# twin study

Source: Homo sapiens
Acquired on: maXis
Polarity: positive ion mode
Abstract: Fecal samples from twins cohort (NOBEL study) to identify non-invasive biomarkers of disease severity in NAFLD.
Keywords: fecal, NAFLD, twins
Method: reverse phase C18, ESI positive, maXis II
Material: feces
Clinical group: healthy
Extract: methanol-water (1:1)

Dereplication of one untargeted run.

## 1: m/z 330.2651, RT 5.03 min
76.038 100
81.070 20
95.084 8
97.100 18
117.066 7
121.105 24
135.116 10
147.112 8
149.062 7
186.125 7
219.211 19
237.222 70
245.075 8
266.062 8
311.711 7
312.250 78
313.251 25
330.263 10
Assigned ions: 312.250 C18H34NO3+, 76.038 C2H6NO2+. C18H35NO4, [M+H]+: 3-hydroxyhexadecanoyl glycine or an isomer (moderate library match). CCCCCCCCCCCCCC(O)CC(=O)NCC(=O)O Chain isomers are possible. (Organic acids and derivatives > Carboxylic acids and derivatives)

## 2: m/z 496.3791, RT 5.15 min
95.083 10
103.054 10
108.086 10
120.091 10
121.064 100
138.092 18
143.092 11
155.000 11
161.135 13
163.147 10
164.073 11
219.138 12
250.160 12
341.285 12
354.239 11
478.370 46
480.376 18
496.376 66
Assigned ions: 341.285 C24H37O+, 121.064 C8H9O+. The ion is C32H50NO3+. (p = 0.93)

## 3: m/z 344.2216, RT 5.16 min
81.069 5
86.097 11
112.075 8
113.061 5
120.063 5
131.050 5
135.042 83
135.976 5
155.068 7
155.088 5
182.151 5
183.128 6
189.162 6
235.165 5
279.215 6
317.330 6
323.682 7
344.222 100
Fragments: 135.042 C8H7O2+, 112.075 C6H10NO+. The ion is C21H30NO3+. Class: Benzodioxoles. (p = 0.99)

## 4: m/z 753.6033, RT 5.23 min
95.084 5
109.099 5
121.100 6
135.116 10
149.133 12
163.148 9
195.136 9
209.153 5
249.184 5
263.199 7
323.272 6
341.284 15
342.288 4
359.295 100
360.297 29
Fragment formulas: 359.295 C24H39O2+, 341.284 C24H37O+, 195.136 C12H19O2+, 163.148 C12H19+, 149.133 C11H17+, 135.116 C10H15+. The ion is C48H81O6+. Class: Steroids and steroid derivatives. (p = 1.00)

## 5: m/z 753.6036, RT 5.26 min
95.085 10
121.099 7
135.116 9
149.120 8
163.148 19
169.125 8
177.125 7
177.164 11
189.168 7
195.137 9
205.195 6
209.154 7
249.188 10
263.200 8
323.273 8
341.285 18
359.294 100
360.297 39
The ion is C48H81O6+. Class: Steroids and steroid derivatives. (p = 1.00)

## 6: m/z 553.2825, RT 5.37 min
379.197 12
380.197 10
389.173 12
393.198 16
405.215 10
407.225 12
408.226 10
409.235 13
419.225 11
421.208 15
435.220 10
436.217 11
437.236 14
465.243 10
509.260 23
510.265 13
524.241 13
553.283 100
Assigned ions: 419.225 C25H28FN4O+, 409.235 C27H29N4+, 407.225 C24H28FN4O+, 405.215 C21H25N8O+, 389.173 C26H21N4+, 379.197 C19H23N8O+. Formula C31H33FN8O ([M+H]+), rings plus double bonds: 19. No structure assigned.

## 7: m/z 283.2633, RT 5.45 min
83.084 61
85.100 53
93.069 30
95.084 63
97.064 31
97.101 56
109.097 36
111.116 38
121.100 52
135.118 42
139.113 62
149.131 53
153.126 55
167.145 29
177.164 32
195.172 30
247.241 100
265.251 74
Fragment formulas: 265.251 C18H33O+, 247.241 C18H31+, 153.126 C10H17O+, 149.131 C11H17+, 97.101 C7H13+, 95.084 C7H11+. The ion is C18H35O2+. (p = 1.00)

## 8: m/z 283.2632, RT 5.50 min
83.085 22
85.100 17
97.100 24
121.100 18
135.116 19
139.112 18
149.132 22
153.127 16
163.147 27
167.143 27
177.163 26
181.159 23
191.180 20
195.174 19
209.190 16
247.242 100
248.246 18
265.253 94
Peaks explained: 265.253 C18H33O+, 247.242 C18H31+, 167.143 C11H19O+. The ion is C18H35O2+. (p = 1.00)

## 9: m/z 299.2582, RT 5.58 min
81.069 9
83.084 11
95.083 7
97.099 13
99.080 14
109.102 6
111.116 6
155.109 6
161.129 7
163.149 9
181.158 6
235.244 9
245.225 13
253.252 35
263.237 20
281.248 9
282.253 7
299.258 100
Fragment formulas: 263.237 C18H31O+, 253.252 C17H33O+. The ion is C18H35O3+. (p = 1.00)

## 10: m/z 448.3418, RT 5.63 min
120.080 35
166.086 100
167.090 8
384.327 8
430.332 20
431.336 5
Peaks explained: 430.332 C27H44NO3+, 384.327 C26H42NO+, 166.086 C9H12NO2+, 120.080 C8H10N+. The ion is C27H46NO4+. Class: Carboxylic acids and derivatives. (p = 1.00)

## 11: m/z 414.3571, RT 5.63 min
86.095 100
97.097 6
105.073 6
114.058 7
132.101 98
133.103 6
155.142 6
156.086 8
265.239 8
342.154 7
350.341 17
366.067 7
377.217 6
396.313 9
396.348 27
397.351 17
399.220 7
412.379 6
Main product ions: 396.348 C24H46NO3+, 350.341 C23H44NO+, 132.101 C6H14NO2+, 86.095 C5H12N+. The ion is C24H48NO4+. Class: Carboxylic acids and derivatives. (p = 1.00)

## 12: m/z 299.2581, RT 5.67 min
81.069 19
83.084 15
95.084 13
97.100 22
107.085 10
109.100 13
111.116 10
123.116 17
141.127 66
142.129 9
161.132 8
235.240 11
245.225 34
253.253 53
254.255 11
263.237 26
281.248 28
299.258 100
Main product ions: 281.248 C18H33O2+, 253.253 C17H33O+, 245.225 C18H29+, 141.127 C9H17O+. The ion is C18H35O3+. Class: Fatty Acyls. (p = 1.00)

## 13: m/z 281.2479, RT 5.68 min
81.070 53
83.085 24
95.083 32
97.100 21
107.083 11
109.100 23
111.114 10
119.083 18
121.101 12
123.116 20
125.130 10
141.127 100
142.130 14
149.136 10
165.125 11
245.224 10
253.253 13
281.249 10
Main product ions: 141.127 C9H17O+, 83.085 C6H11+, 81.070 C6H9+. The ion is C18H33O2+. (p = 1.00)

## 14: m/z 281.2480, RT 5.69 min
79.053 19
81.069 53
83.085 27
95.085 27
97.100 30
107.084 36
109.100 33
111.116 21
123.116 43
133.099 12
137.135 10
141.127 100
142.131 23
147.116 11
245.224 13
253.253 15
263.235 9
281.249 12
Peaks explained: 141.127 C9H17O+, 123.116 C9H15+, 107.084 C8H11+, 81.069 C6H9+. The ion is C18H33O2+. Class: Fatty Acyls. (p = 1.00) May be an in-source fragment of 12.

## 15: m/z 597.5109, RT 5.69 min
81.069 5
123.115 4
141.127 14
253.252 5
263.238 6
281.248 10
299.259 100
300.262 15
Main product ions: 299.259 C18H35O3+, 141.127 C9H17O+. The ion is C36H69O6+. Class: Fatty Acyls. (p = 1.00)

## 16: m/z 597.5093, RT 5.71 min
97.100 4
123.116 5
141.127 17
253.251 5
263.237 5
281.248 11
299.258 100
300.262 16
Fragment formulas: 299.258 C18H35O3+, 281.248 C18H33O2+, 263.237 C18H31O+, 253.251 C17H33O+, 141.127 C9H17O+, 123.116 C9H15+. The ion is C36H69O6+. Class: Fatty Acyls. (p = 1.00)

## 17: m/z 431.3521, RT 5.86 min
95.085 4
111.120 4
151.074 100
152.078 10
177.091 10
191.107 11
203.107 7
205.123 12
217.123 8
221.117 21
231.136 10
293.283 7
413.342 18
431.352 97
Fragment formulas: 413.342 C28H45O2+, 231.136 C15H19O2+, 221.117 C13H17O3+, 205.123 C13H17O2+, 191.107 C12H15O2+, 151.074 C9H11O2+. The ion is C28H47O3+. Class: Prenol lipids. (p = 1.00)

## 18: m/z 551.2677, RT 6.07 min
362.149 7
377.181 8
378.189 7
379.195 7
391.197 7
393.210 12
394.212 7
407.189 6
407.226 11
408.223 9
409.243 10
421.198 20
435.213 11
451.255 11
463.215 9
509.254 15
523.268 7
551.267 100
No annotation.

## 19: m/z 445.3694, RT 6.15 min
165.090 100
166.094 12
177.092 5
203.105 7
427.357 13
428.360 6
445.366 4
Fragments: 427.357 C29H47O2+, 203.105 C13H15O2+, 165.090 C10H13O2+. The ion is C29H49O3+. Class: Prenol lipids. (p = 0.99).
Possible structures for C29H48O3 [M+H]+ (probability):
  Cc1c(C)c2c(c(C)c1O)CC(=O)C(C)(CCCC(C)CCCC(C)CCCC(C)C)O2 (0.21)
  Cc1c(C)c2c(c(C)c1O)CCC(C=O)(CCCC(C)CCCC(C)CCCC(C)C)O2 (in silico) (0.03)
  not listed (0.76)

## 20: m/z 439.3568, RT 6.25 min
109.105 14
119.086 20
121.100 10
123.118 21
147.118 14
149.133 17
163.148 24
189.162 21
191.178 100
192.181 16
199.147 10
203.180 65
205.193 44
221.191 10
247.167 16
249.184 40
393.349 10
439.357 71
Assigned ions: 249.184 C16H25O2+, 205.193 C15H25+, 191.178 C14H23+, 189.162 C14H21+, 163.148 C12H19+, 119.086 C9H11+. The ion is C30H47O2+. Class: Prenol lipids. (p = 1.00)

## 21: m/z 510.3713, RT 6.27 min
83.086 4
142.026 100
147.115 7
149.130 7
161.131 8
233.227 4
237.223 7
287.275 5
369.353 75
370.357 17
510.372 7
Peaks explained: 142.026 C2H9NO4P+, 83.086 C6H11+. [M+H]+ of C29H52NO4P; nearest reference CC(C)CCCC(C)C1CCC2C3CC=C4CC(OP(=O)(O)OCCN)CCC4(C)C3CCC12C, or a close isomer.

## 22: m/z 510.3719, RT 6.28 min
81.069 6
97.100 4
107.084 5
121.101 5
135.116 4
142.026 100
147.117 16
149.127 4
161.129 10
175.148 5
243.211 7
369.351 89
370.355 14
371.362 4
Losses: C2H8NO4P (phosphoethanolamine) to 369.351. Level 3: C29H52NO4P | [M+H]+ | C12(C)CCC(OP(=O)(O)OCCN)CC1=CCC1C2CCC2(C)C(C(C)CCCC(C)C)CCC12 or isomer

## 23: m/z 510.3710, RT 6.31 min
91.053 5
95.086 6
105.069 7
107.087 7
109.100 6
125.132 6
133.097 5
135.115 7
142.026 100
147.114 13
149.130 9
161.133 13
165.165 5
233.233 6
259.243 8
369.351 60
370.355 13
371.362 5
The precursor loses C2H8NO4P (phosphoethanolamine) to 369.351. C29H52NO4P, [M+H]+: CC(C)CCCC(C)C1CCC2C3CC=C4CC(OP(=O)(O)OCCN)CCC4(C)C3CCC12C or an isomer (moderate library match).

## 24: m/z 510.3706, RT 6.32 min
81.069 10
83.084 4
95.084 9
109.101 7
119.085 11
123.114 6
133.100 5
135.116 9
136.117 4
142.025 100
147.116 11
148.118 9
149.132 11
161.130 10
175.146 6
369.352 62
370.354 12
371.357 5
Fragment formulas: 369.352 C27H45+, 147.116 C11H15+, 119.085 C9H11+. C29H52NO4P, [M+H]+: CC(C)CCCC(C)C1CCC2C3CC=C4CC(OP(=O)(O)OCCN)CCC4(C)C3CCC12C or an isomer (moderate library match).

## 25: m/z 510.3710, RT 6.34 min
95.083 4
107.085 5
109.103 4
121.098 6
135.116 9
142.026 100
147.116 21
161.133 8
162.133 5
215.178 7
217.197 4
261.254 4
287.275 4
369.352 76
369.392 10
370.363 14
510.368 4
Losses: C2H8NO4P (phosphoethanolamine) to 369.352. Level 3: C29H52NO4P | [M+H]+ | CC(C)CCCC(C)C1CCC2C3CC=C4CC(OP(=O)(O)OCCN)CCC4(C)C3CCC12C or isomer

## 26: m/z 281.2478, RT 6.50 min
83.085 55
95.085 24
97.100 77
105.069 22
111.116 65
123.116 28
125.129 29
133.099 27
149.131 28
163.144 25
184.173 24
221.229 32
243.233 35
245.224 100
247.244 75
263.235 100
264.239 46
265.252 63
Fragments: 263.235 C18H31O+, 245.224 C18H29+. The ion is C18H33O2+. (p = 1.00)

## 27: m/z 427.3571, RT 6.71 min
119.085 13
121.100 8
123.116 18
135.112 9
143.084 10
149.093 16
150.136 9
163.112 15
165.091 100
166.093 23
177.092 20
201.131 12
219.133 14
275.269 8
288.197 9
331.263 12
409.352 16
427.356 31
Fragments: 165.091 C10H13O2+, 163.112 C11H15O+, 123.116 C9H15+. The ion is C29H47O2+. (p = 0.97).
Possible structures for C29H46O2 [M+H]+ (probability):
  CC(C)=CCCC(C)=CCCC(C)CCCC1(C)CCc2c(C)c(O)c(C)c(C)c2O1 (0.14)
  not listed (0.86)

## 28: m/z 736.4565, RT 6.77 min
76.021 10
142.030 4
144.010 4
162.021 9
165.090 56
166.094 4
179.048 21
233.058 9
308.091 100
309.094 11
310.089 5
Fragment formulas: 165.090 C10H13O2+, 76.021 C2H6NS+. The ion is C39H66N3O8S+. (p = 0.90)

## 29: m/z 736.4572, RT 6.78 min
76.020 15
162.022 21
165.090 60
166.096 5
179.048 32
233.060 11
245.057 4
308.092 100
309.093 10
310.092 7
Fragment formulas: 165.090 C10H13O2+, 162.022 C5H8NO3S+, 76.020 C2H6NS+. The ion is C39H66N3O8S+. (p = 0.96)
